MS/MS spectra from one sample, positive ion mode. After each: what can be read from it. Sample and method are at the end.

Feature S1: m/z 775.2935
189.057  2.5%
203.070  2.3%
205.049  3.5%
233.080  13.9% <C13H13O4+>
234.083  3.3%
275.090  4.6% <C13H16NaO5+>
297.073  33.6% <C15H14NaO5+>
298.076  5.6%
315.084  15.2% <C15H16NaO6+>
316.088  2.9%
396.180  2.2%
399.142  100.0%
400.146  22.3%
401.149  2.3%
What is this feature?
The ion is C40H48NaO14+. Class: Coumarins and derivatives. It comes off at 383 s.

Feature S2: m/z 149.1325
79.054  2.8% <C6H7+ (loss of C5H10)>
81.070  5.7% <C6H9+ (loss of C5H8)>
83.085  0.9%
91.055  2.6% <C7H7+ (loss of C4H10)>
93.070  26.0% <C7H9+ (loss of C4H8)>
94.072  0.8%
95.086  2.2% <C7H11+ (loss of C4H6)>
105.070  0.9%
107.086  22.9% <C8H11+ (loss of C3H6)>
121.101  18.3% <C9H13+ (loss of C2H4)>
130.885  0.6%
133.078  0.7%
134.112  0.7%
149.133  100.0% <C11H17+ (precursor)>
Annotation?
The ion is C11H17+. It comes off at 411 s.

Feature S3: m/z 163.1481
79.053  7.9% <C6H7+ (loss of C6H12)>
81.070  30.6% <C6H9+ (loss of C6H10)>
82.073  1.9%
83.087  1.1%
93.071  4.4% <C7H9+ (loss of C5H10)>
95.084  3.8%
105.069  1.1%
107.085  56.2% <C8H11+ (loss of C4H8)>
108.089  5.0%
121.101  7.2% <C9H13+ (loss of C3H6)>
127.037  1.1%
135.117  2.0%
163.149  100.0% <C12H19+ (precursor)>
Identity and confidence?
The ion is C12H19+. It comes off at 441 s.

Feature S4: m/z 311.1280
173.059  4.1% <C11H9O2+>
213.093  3.5%
215.034  8.2% <C12H7O4+ (loss of C7H12)>
215.069  4.9% <C13H11O3+ (loss of C6H8O)>
229.050  3.6% <C13H9O4+ (loss of C6H10)>
229.087  4.9% <C14H13O3+ (loss of C5H6O)>
251.072  4.0%
257.080  23.2% <C15H13O4+ (loss of C4H6)>
258.087  4.1% <C15H14O4+•>
269.081  13.8% <C16H13O4+ (loss of C3H6)>
271.099  13.4%
281.080  3.8% <C17H13O4+ (loss of C2H6)>
283.134  4.3% <C18H19O3+ (loss of CO)>
311.128  100.0% <C19H19O4+ (precursor)>
What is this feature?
The ion is C19H19O4+. It comes off at 475 s.

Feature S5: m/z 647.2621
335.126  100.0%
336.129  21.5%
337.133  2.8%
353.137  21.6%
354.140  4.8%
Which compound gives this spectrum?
The ion is C38H40NaO8+. It comes off at 419 s.

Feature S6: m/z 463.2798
81.069  3.1%
95.085  3.1%
127.014  4.1%
155.010  3.1%
183.042  10.4% <C5H12O5P+>
201.052  4.6% <C5H14O6P+>
337.274  100.0% <C21H37O3+>
338.278  19.5%
339.280  3.6%
379.218  2.6%
What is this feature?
Ion C23H44O7P+, likely [M+H]+ of C23H43O7P; structure open. Class: Glycerophospholipids. It comes off at 478 s.
Structure candidates for C23H43O7P [M+H]+, most likely first: CCCCCC=CCC=CCCCCCCCC(=O)OCC(O)COP(=O)(O)OCC 0.50; CCCCCC=CCC=CCCCCCCCC(=O)OCC(O)COP(=O)(OC)OC (in silico) 0.04; CCCCCC=CCC=CCCCCCCCC(=O)OC(CO)COP(=O)(O)OCC (in silico) 0.03; something else 0.43

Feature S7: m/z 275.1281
107.050  2.1%
131.049  3.0%
175.039  11.2%
176.047  50.2% <C10H8O3+•>
177.051  3.6%
204.042  100.0% <C11H8O4+•>
205.045  12.0%
219.066  57.3% <C12H11O4+ (loss of C4H8)>
220.069  9.9%
275.128  42.1% <C16H19O4+ (precursor)>
Which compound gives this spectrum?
Formula C16H18O4, ion [M+H]+. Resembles O-Methylcedrelopsin (COc1cc2ccc(=O)oc2c(CC=C(C)C)c1OC) but not peak for peak; possibly an isomer. It comes off at 372 s.

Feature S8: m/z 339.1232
135.043  2.7% <C8H7O2+>
149.022  2.8% <C8H5O3+>
165.015  2.5%
177.018  7.9% <C9H5O4+>
177.054  4.7% <C10H9O3+>
191.031  2.5%
191.068  2.2%
201.055  2.7% <C12H9O3+>
219.066  100.0% <C12H11O4+>
220.069  12.1%
297.114  3.4%
339.124  82.0% <C20H19O5+ (precursor)>
Annotation?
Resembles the [M+H]+ spectrum of Isobavachromene (CC1(C)C=Cc2c(ccc(C(=O)C=Cc3ccc(O)cc3)c2O)O1, m/z 323.1278); the precursor differs by +O. So [M+H]+ of C20H18O5. Probably an extra oxygen (hydroxylated or oxidized form); the site is not known. The scaffold is a hypothesis. It comes off at 399 s.

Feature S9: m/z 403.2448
81.029  2.0%
105.069  1.2% <C8H9+>
119.085  3.0% <C9H11+>
125.057  1.7% <C5H10NaO2+>
133.101  1.7% <C10H13+>
145.100  3.9% <C11H13+>
159.117  2.2% <C12H15+>
161.132  8.7% <C12H17+>
162.138  1.3%
189.055  2.1% <C11H9O3+>
201.164  2.5% <C15H21+>
343.224  16.7% <C20H32NaO3+ (loss of C2H4O2)>
344.228  4.0%
403.246  100.0% <C22H36NaO5+ (precursor)>
Annotation?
Ion C22H36NaO5+, likely [M+Na]+ of C22H36O5; structure open. It comes off at 451 s.

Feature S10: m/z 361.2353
81.031  5.5% <C3H6NaO+>
81.069  1.2%
105.071  3.9% <C8H9+>
119.086  4.6% <C9H11+>
125.058  6.5% <C5H10NaO2+>
133.102  1.4%
161.133  4.7% <C12H17+>
201.125  3.6% <C12H18NaO+>
219.175  1.4%
259.105  1.3%
259.167  50.2% <C15H24NaO2+>
260.171  7.6%
277.176  1.3%
361.236  100.0% <C20H34NaO4+ (precursor)>
What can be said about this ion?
Ion C20H34NaO4+, likely [M+Na]+ of C20H34O4; structure open. Class: Prenol lipids. It comes off at 388 s.

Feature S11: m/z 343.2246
81.032  20.6% <C3H6NaO+>
95.085  6.7% <C7H11+>
107.086  9.2% <C8H11+>
109.102  8.6% <C8H13+>
123.042  100.0% <C5H8NaO2+>
124.044  5.6%
125.055  5.5%
135.116  8.4% <C10H15+>
147.114  6.5%
163.151  8.1%
243.172  80.2% <C15H24NaO+>
244.177  14.0%
261.183  5.3% <C15H26NaO2+ (loss of C5H6O)>
343.227  25.4% <C20H32NaO3+ (precursor)>
Which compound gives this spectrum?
Ion C20H32NaO3+, likely [M+Na]+ of C20H32O3; structure open. Class: Prenol lipids. It comes off at 461 s.

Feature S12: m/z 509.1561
189.057  5.0%
251.068  39.9% <C14H12NaO3+>
252.071  6.3%
265.084  42.7% <C15H14NaO3+>
266.088  5.7%
267.062  17.9% <C14H12NaO4+>
268.068  4.4%
269.078  9.5% <C14H14NaO4+>
281.078  100.0% <C15H14NaO4+>
282.082  20.8%
283.085  3.8%
299.091  14.8% <C17H15O5+>
300.089  3.4%
509.156  59.5% <C29H26NaO7+ (precursor)>
Annotation?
Ion C29H26NaO7+, likely [M+Na]+ of C29H26O7; structure open. It comes off at 367 s.

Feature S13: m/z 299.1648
131.050  2.8%
147.045  8.0% <C9H7O2+>
175.039  100.0% <C10H7O3+>
176.043  5.9%
187.039  8.4% <C11H7O3+>
189.056  4.7%
195.080  5.6% <C14H11O+>
223.078  4.2%
231.101  59.3% <C14H15O3+ (loss of C5H8)>
232.107  6.7%
241.086  31.2% <C15H13O3+ (loss of C4H10)>
242.088  10.4%
297.148  7.6%
299.165  2.8% <C19H23O3+ (precursor)>
Which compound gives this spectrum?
Ion C19H23O3+, likely [M+H]+ of C19H22O3; structure open. It comes off at 485 s.
Structure candidates for C19H22O3 [M+H]+, most likely first: 8-(3',3'-dimethylallyl)-7-(3',3'-dimethylallyloxy)coumarin, CC(C)=CCOc1ccc2ccc(=O)oc2c1CC=C(C)C 0.25; 7-(3-methylbut-2-enoxy)-6-(3-methylbut-2-enyl)chromen-2-one, CC(C)=CCOc1cc2oc(=O)ccc2cc1CC=C(C)C 0.04; something else 0.71

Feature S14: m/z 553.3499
133.101  1.4% <C10H13+>
145.103  1.3%
159.117  2.0% <C12H15+>
239.241  1.3%
272.055  2.7%
295.245  1.3%
313.275  3.6%
327.163  1.3%
331.288  1.9%
338.107  1.4%
493.328  22.3% <C30H46NaO4+ (loss of C2H4O2)>
494.332  9.7%
495.333  3.0%
553.351  100.0% <C32H50NaO6+ (precursor)>
What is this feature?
Ion C32H50NaO6+, likely [M+Na]+ of C32H50O6; structure open. It comes off at 426 s.

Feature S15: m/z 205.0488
91.054  0.7%
120.080  1.6%
121.029  2.1% <C7H5O2+ (loss of C4H4O2)>
121.062  1.6%
122.071  0.6%
134.035  1.6%
145.027  0.8%
149.059  8.0% <C9H9O2+ (loss of C2O2)>
150.063  0.8%
162.030  5.7% <C9H6O3+•>
173.023  0.7%
177.054  25.1% <C10H9O3+ (loss of CO)>
178.057  4.0%
205.049  100.0% <C11H9O4+ (precursor)>
What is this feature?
Ion C11H9O4+, likely [M+H]+ of C11H8O4; structure open. It comes off at 364 s.
Structure candidates for C11H8O4 [M+H]+, most likely first: COC1=CC(=O)C(=O)c2cccc(O)c21 (in silico) 0.13; 6-hydroxy-2-methoxynaphthalene-1,4-dione, COC1=CC(=O)c2cc(O)ccc2C1=O 0.11; 8-hydroxy-4-methoxynaphthalene-1,2-dione, COC1=CC(=O)C(=O)c2c(O)cccc21 0.06; COC1=CC(=O)c2c(O)cccc2C1=O 0.04; something else 0.66

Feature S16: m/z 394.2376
81.069  3.2%
105.070  10.7% <C8H9+>
119.085  7.4% <C9H11+>
121.028  20.4% <C7H5O2+>
133.103  3.7%
156.037  2.8%
161.028  2.5%
161.133  100.0% <C12H17+>
162.137  11.2%
189.092  4.5% <C12H13O2+>
376.229  3.0%
377.216  3.2%
379.250  2.8%
394.236  55.7% <C25H32NO3+ (precursor)>
What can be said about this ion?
Best ion formula, uncertain: C25H32NO3+. It comes off at 437 s.

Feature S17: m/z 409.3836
81.070  19.3% <C6H9+>
95.085  19.3% <C7H11+>
109.101  20.0% <C8H13+>
121.101  12.9% <C9H13+>
123.117  13.4% <C9H15+>
135.117  10.3% <C10H15+>
137.132  16.3% <C10H17+>
149.133  26.0% <C11H17+>
163.148  12.8% <C12H19+>
177.165  10.8% <C13H21+>
189.165  12.2%
203.180  21.4% <C15H23+>
205.196  17.2%
409.384  100.0% <C30H49+ (precursor)>
What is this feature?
The ion is C30H49+. It comes off at 411 s.

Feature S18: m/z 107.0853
79.054  31.3% <C6H7+ (loss of C2H4)>
80.057  1.4%
91.055  12.9% <C7H7+ (loss of CH4)>
105.071  4.8%
107.086  100.0% <C8H11+ (precursor)>
Annotation?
The ion is C8H11+. It comes off at 475 s.

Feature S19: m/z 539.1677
171.081  2.2%
187.039  3.3%
189.052  2.3%
233.081  2.9%
265.085  4.8% <C17H13O3+>
267.063  100.0% <C14H12NaO4+>
268.067  13.0%
281.079  5.6% <C15H14NaO4+>
295.093  31.7% <C16H16NaO4+>
296.096  5.1%
321.110  31.2% <C18H18NaO4+>
322.115  8.2%
511.173  2.1%
539.168  74.4% <C30H28NaO8+ (precursor)>
Annotation?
Ion C30H28NaO8+, likely [M+Na]+ of C30H28O8; structure open. It comes off at 430 s.

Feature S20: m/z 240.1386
79.053  2.8%
91.055  2.3%
103.052  2.1%
105.070  100.0% <C8H9+>
106.073  8.2%
130.066  3.0%
131.049  5.3% <C9H7O+>
175.035  2.1%
189.055  3.6%
201.056  2.3%
222.129  10.4% <C16H16N+ (loss of H2O)>
223.132  3.7%
240.139  97.9% <C16H18NO+ (precursor)>
Which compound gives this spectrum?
Ion C16H18NO+, likely [M+H]+ of C16H17NO; structure open. It comes off at 442 s.
Structure candidates for C16H17NO [M+H]+, most likely first: 1-phenyl-2-(2-phenylethylamino)ethanone, O=C(CNCCc1ccccc1)c1ccccc1 0.32; something else 0.68

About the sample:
Organism: Citrus sinensis
MS platform: maXis 4G
Preparation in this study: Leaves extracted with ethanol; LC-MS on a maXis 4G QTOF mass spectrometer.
Sample metadata: material: leaf; method: maXis 4G LC-MS; extract: ethanol
Dataset: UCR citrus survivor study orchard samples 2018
